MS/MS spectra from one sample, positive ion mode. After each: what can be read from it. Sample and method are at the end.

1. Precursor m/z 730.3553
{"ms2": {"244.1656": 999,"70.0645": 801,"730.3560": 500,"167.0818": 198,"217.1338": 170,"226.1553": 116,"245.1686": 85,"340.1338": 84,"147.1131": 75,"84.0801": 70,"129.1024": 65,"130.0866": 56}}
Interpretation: Ion formula C35H52N7O8S+; adduct and structure open. Likely class: Carboxylic acids and derivatives. Elutes at 8.7 min.
Assigned peaks: 730.3560 = C35H52N7O8S+ (precursor) | 244.1656 = C11H22N3O3+ | 226.1553 = C11H20N3O2+ | 217.1338 = C13H17N2O+ | 167.0818 = C8H11N2O2+ | 147.1131 = C6H15N2O2+ | 130.0866 = C6H12NO2+ | 129.1024 = C6H13N2O+ | 84.0801 = C5H10N+ | 70.0645 = C4H8N+

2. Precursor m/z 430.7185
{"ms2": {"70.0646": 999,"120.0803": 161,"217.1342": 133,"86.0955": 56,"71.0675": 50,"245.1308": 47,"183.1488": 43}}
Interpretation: No annotation. Elutes at 8.7 min.

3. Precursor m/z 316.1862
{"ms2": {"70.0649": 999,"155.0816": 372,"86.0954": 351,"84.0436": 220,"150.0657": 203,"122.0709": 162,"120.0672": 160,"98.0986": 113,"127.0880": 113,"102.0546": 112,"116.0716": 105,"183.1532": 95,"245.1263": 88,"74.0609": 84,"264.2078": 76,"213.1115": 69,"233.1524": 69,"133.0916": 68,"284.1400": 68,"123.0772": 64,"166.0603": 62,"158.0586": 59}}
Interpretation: Likely formula C14H25N3O5 ([M+H]+, ion C14H26N3O5+). Elutes at 8.9 min.
Assigned peaks: 213.1115 = C11H17O4+ | 155.0816 = C7H11N2O2+ | 150.0657 = C7H8N3O+ | 122.0709 = C6H8N3+ | 116.0716 = C5H10NO2+ | 102.0546 = C4H8NO2+ | 84.0436 = C4H6NO+ | 74.0609 = C3H8NO+ | 70.0649 = C4H8N+

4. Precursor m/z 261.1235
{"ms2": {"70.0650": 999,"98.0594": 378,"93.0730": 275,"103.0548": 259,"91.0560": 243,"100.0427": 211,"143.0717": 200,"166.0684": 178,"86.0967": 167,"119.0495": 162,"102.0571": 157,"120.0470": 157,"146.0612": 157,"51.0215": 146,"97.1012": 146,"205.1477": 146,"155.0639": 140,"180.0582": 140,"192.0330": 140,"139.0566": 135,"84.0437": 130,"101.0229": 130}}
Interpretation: Likely formula C14H16N2O3 ([M+H]+, ion C14H17N2O3+). Likely class: Carboxylic acids and derivatives. Elutes at 8.9 min.
Assigned peaks: 146.0612 = C9H8NO+ | 119.0495 = C8H7O+ | 103.0548 = C8H7+ | 101.0229 = C4H5O3+ | 98.0594 = C5H8NO+ | 97.1012 = C7H13+ | 86.0967 = C5H12N+ | 84.0437 = C4H6NO+ | 70.0650 = C4H8N+

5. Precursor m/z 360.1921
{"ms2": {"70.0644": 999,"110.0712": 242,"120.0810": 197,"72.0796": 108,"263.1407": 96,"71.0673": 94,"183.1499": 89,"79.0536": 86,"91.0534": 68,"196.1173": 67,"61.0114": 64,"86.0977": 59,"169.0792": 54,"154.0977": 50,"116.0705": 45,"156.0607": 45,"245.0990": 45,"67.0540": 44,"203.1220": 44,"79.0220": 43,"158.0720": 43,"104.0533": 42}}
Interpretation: Ion formula C19H26N3O4+; adduct and structure open. May be an in-source fragment. Elutes at 9.0 min.
Assigned peaks: 183.1499 = C10H19N2O+ | 158.0720 = C9H8N3+ | 154.0977 = C7H12N3O+ | 120.0810 = C8H10N+ | 116.0705 = C5H10NO2+ | 110.0712 = C5H8N3+ | 91.0534 = C7H7+ | 79.0536 = C6H7+ | 70.0644 = C4H8N+ | 67.0540 = C5H7+

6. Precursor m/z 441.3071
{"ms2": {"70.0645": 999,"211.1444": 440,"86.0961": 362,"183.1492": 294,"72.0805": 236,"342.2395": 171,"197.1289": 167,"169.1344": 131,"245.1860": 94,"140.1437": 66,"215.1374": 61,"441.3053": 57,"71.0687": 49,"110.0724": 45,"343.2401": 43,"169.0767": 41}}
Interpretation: Likely formula C22H40N4O5 ([M+H]+, ion C22H41N4O5+). Elutes at 9.0 min.
Assigned peaks: 441.3053 = C22H41N4O5+ (precursor) | 342.2395 = C17H32N3O4+ loss of C5H9NO | 245.1860 = C12H25N2O3+ | 211.1444 = C11H19N2O2+ | 197.1289 = C10H17N2O2+ | 183.1492 = C10H19N2O+ | 169.1344 = C9H17N2O+ | 169.0767 = C11H9N2+ | 140.1437 = C9H18N+ | 86.0961 = C5H12N+ | 72.0805 = C4H10N+ | 70.0645 = C4H8N+

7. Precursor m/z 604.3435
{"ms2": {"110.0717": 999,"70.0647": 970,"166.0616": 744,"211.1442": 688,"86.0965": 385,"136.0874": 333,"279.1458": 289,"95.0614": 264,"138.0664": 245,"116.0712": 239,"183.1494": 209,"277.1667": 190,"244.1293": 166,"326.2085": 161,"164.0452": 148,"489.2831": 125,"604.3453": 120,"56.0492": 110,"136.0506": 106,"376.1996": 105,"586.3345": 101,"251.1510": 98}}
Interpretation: Likely formula C29H45N7O7 ([M+H]+, ion C29H46N7O7+). Likely class: Polypeptides. Elutes at 9.4 min.
Assigned peaks: 604.3453 = C29H46N7O7+ (precursor) | 586.3345 = C29H44N7O6+ loss of H2O | 489.2831 = C24H37N6O5+ | 279.1458 = C13H19N4O3+ | 277.1667 = C14H21N4O2+ | 251.1510 = C12H19N4O2+ | 244.1293 = C10H18N3O4+ | 211.1442 = C11H19N2O2+ | 183.1494 = C10H19N2O+ | 166.0616 = C7H8N3O2+ | 164.0452 = C7H6N3O2+ | 138.0664 = C6H8N3O+ | 136.0874 = C7H10N3+ | 136.0506 = C6H6N3O+ | 116.0712 = C5H10NO2+ | 110.0717 = C5H8N3+ | 95.0614 = C5H7N2+ | 86.0965 = C5H12N+ | 70.0647 = C4H8N+ | 56.0492 = C3H6N+

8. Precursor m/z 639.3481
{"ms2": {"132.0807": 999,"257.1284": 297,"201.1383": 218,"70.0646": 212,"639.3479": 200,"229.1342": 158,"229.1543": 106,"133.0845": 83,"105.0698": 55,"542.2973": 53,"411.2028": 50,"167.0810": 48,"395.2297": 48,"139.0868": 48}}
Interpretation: Likely formula C33H46N6O7 ([M+H]+, ion C33H47N6O7+). Elutes at 9.6 min.
Assigned peaks: 639.3479 = C33H47N6O7+ (precursor) | 542.2973 = C28H40N5O6+ loss of C5H7NO | 411.2028 = C22H27N4O4+ | 395.2297 = C19H31N4O5+ | 257.1284 = C15H17N2O2+ | 229.1543 = C11H21N2O3+ | 229.1342 = C14H17N2O+ | 201.1383 = C13H17N2+ | 167.0810 = C8H11N2O2+ | 139.0868 = C7H11N2O+ | 132.0807 = C9H10N+ | 105.0698 = C8H9+ | 70.0646 = C4H8N+

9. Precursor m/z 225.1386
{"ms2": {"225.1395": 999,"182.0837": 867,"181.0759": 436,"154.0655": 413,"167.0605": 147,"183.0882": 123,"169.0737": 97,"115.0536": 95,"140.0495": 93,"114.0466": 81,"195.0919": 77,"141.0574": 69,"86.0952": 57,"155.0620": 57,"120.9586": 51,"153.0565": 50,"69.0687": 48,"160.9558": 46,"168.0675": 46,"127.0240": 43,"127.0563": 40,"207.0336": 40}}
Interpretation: Likely formula C15H16N2 ([M+H]+, ion C15H17N2+). Elutes at 9.8 min.
Structure candidates for C15H16N2 [M+H]+, most likely first: 1-(2-methylpropyl)-9H-pyrido[3,4-b]indole, CC(C)Cc1nccc2c1[nH]c1ccccc12, p=30% | 1-butyl-9H-pyrido[3,4-b]indole, CCCCc1nccc2c1[nH]c1ccccc12, p=16% | Marinoquinoline B, CC(C)Cc1nc2ccccc2c2cc[nH]c12, p=4% | other, p=50%
Assigned peaks: 225.1395 = C15H17N2+ (precursor) | 195.0919 = C13H11N2+ loss of C2H6 | 182.0837 = C12H10N2+• | 181.0759 = C12H9N2+ loss of C3H8 | 167.0605 = C11H7N2+ loss of C4H10 | 154.0655 = C11H8N+ loss of C4H9N | 140.0495 = C10H6N+ loss of C5H11N | 115.0536 = C9H7+

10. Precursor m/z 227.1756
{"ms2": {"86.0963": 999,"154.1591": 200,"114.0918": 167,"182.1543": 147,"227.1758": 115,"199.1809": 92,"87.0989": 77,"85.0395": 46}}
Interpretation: Ion formula C12H23N2O2+; adduct and structure open. Likely class: Carboxylic acids and derivatives. Elutes at 9.8 min.
Assigned peaks: 227.1758 = C12H23N2O2+ (precursor) | 199.1809 = C11H23N2O+ loss of CO | 182.1543 = C11H20NO+ loss of CH3NO | 154.1591 = C10H20N+ loss of C2H3NO2 | 114.0918 = C6H12NO+ | 86.0963 = C5H12N+ | 85.0395 = C3H5N2O+

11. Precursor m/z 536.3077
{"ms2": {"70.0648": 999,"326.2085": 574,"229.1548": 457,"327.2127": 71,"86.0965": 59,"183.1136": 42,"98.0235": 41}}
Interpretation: Likely formula C26H41N5O7 ([M+H]+, ion C26H42N5O7+). Likely class: Polypeptides. Elutes at 10.1 min.
Structure candidates for C26H41N5O7 [M+H]+, most likely first: CC(C)CC(NC(=O)C1CCCN1C(=O)C1CCCN1C(=O)C(NC(=O)C1CCC(=O)N1)C(C)C)C(=O)O (in silico), p=8% | CCC(C)C(NC(=O)C1CCCN1C(=O)C1CCCN1C(=O)C(NC(=O)C1CCC(=O)N1)C(C)C)C(=O)O (in silico), p=5% | other, p=87%
Assigned peaks: 326.2085 = C16H28N3O4+ | 229.1548 = C11H21N2O3+ | 183.1136 = C9H15N2O2+ | 98.0235 = C4H4NO2+ | 86.0965 = C5H12N+ | 70.0648 = C4H8N+

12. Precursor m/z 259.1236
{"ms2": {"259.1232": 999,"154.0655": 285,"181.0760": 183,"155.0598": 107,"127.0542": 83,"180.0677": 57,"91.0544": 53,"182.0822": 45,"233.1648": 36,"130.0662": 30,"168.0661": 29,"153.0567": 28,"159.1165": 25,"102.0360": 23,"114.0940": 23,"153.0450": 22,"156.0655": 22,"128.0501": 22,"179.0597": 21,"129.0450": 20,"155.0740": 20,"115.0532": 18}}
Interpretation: Likely formula C18H14N2 ([M+H]+, ion C18H15N2+). Elutes at 10.2 min.
Structure candidates for C18H14N2 [M+H]+, most likely first: 1-benzyl-9H-pyrido[3,4-b]indole, c1ccc(Cc2nccc3c2[nH]c2ccccc23)cc1, p=26% | Marinoquinoline C, c1ccc(Cc2nc3ccccc3c3cc[nH]c23)cc1, p=5% | other, p=69%
Assigned peaks: 259.1232 = C18H15N2+ (precursor) | 181.0760 = C12H9N2+ loss of C6H6 | 180.0677 = C12H8N2+• | 179.0597 = C12H7N2+ loss of C6H8 | 155.0598 = C10H7N2+ | 154.0655 = C11H8N+ | 130.0662 = C9H8N+ | 129.0450 = C8H5N2+ | 128.0501 = C9H6N+ | 127.0542 = C10H7+ | 91.0544 = C7H7+

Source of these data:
Source: Pseudomonas aeruginosa
MS platform: timsTOF Pro
Preparation in this study: Cell pellets extracted in methanol with internal standards, dried, resuspended in 50% acetonitrile with 0.1% formic acid; reversed-phase C18 UHPLC on a Bruker timsTOF Pro, ESI positive.
Study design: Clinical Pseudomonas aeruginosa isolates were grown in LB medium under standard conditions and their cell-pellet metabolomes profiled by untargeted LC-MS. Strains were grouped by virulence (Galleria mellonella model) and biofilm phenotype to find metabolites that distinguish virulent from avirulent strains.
Material: bacterial cell pellet
Strain: isolate CH2706
Extract: methanol
Method: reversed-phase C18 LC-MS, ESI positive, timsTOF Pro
Time: grown to OD600 about 2
Medium: LB medium
Project: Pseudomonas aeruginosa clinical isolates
Tags: Pseudomonas aeruginosa
